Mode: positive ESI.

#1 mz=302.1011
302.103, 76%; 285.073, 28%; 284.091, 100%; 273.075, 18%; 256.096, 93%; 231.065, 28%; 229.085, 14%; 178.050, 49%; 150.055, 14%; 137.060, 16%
C16H16NO5+; most likely C16H15NO5 as [M+H]+. No structure assigned. Observed at 3.8 min.
Annotated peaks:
  137.060: C8H9O2+
  150.055: C8H8NO2+
  178.050: C9H8NO3+
  229.085: C14H13O3+ (C2H3NO2 lost)
  231.065: C13H11O4+ (C3H5NO lost)
  256.096: C15H14NO3+ (CH2O2 lost)
  273.075: C15H13O5+ (CH3N lost)
  284.091: C16H14NO4+ (H2O lost)
  302.103: C16H16NO5+ (precursor)

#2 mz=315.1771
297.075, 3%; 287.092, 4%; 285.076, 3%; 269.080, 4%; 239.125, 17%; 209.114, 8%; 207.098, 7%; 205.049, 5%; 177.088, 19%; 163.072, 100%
The ion is C12H23N6O4+. This ion alone may not settle the call. Observed at 3.8 min.
Annotated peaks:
  163.072: C6H7N6+
  209.114: C8H13N6O+
  239.125: C9H15N6O2+ (C3H8O2 lost)

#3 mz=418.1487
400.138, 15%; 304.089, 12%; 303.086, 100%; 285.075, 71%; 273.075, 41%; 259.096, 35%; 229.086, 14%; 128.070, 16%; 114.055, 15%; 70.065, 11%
C21H24NO8+; most likely C21H23NO8 as [M+H]+. No structure assigned. Observed at 3.8 min.
Annotated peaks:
  70.065: C4H8N+
  114.055: C5H8NO2+
  128.070: C6H10NO2+
  229.086: C14H13O3+
  259.096: C15H15O4+
  273.075: C15H13O5+
  285.075: C16H13O5+
  303.086: C16H15O6+
  400.138: C21H22NO7+ (H2O lost)

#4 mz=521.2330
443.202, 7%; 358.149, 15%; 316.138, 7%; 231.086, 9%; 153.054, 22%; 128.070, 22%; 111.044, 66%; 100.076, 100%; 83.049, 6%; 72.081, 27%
C22H37N2O12+; most likely C22H36N2O12 as [M+H]+. No structure assigned. Class: Carboxylic acids and derivatives. Observed at 4.0 min.
Annotated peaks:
  72.081: C4H10N+
  83.049: C5H7O+
  100.076: C5H10NO+
  111.044: C6H7O2+
  128.070: C6H10NO2+
  153.054: C8H9O3+
  231.086: C10H15O6+
  316.138: C14H22NO7+
  358.149: C16H24NO8+
  443.202: C20H31N2O9+ (C2H6O3 lost)

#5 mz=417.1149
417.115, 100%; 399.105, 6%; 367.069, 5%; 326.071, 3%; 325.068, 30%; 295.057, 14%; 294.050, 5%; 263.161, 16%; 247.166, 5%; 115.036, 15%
C19H22NaO9+; most likely C19H22O9 as [M+Na]+. No structure assigned. Class: Benzene and substituted derivatives. Observed at 3.9 min.
Structure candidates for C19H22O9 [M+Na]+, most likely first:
  COc1cc(O)c(Oc2cc(C)cc(O)c2C(=O)OCC(O)CO)c(CO)c1 (in silico) 0.10
  something else 0.90
Annotated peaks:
  115.036: C3H8NaO3+
  295.057: C15H12NaO5+
  325.068: C16H14NaO6+ (C3H8O3 lost)
  399.105: C19H20NaO8+ (H2O lost)
  417.115: C19H22NaO9+ (precursor)

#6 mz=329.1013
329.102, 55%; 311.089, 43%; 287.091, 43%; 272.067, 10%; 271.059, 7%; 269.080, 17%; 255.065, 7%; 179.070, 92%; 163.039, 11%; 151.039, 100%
C18H17O6+; most likely C18H16O6 as [M+H]+. No structure assigned. Observed at 3.8 min.
Annotated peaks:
  151.039: C8H7O3+
  163.039: C9H7O3+
  179.070: C10H11O3+
  255.065: C15H11O4+ (C3H6O2 lost)
  269.080: C16H13O4+ (C2H4O2 lost)
  271.059: C15H11O5+ (C3H6O lost)
  272.067: C15H12O5+•
  287.091: C16H15O5+ (C2H2O lost)
  329.102: C18H17O6+ (precursor)

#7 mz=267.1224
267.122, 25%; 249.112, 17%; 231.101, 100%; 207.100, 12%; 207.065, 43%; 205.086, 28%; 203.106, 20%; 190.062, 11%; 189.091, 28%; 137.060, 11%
C14H19O5+; most likely C14H18O5 as [M+H]+. No structure assigned. Observed at 3.8 min.
Annotated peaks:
  137.060: C8H9O2+
  189.091: C12H13O2+ (C2H6O3 lost)
  190.062: C11H10O3+•
  203.106: C13H15O2+ (CH2O2 + H2O lost)
  205.086: C12H13O3+ (C2H6O2 lost)
  207.065: C11H11O4+ (C3H8O lost)
  207.100: C12H15O3+ (C2H4O2 lost)
  231.101: C14H15O3+ (2 H2O lost)
  249.112: C14H17O4+ (H2O lost)
  267.122: C14H19O5+ (precursor)

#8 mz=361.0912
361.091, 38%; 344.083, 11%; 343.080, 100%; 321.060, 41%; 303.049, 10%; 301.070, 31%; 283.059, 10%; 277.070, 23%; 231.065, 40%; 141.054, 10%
The ion is C18H17O8+. Observed at 3.8 min.
Annotated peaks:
  141.054: C7H9O3+
  231.065: C13H11O4+
  277.070: C14H13O6+ (C4H4O2 lost)
  283.059: C16H11O5+ (C2H6O3 lost)
  301.070: C16H13O6+ (C2H4O2 lost)
  303.049: C15H11O7+ (C3H6O lost)
  321.060: C15H13O8+ (C3H4 lost)
  343.080: C18H15O7+ (H2O lost)
  361.091: C18H17O8+ (precursor)

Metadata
Source: Alternaria
Mass spectrometer: Q Exactive
Material: fungal culture extract
Extract: ethyl acetate
Method: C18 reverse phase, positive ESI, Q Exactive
Time: 3 weeks
Dataset: Chemical and Genetic Fungal Diversity
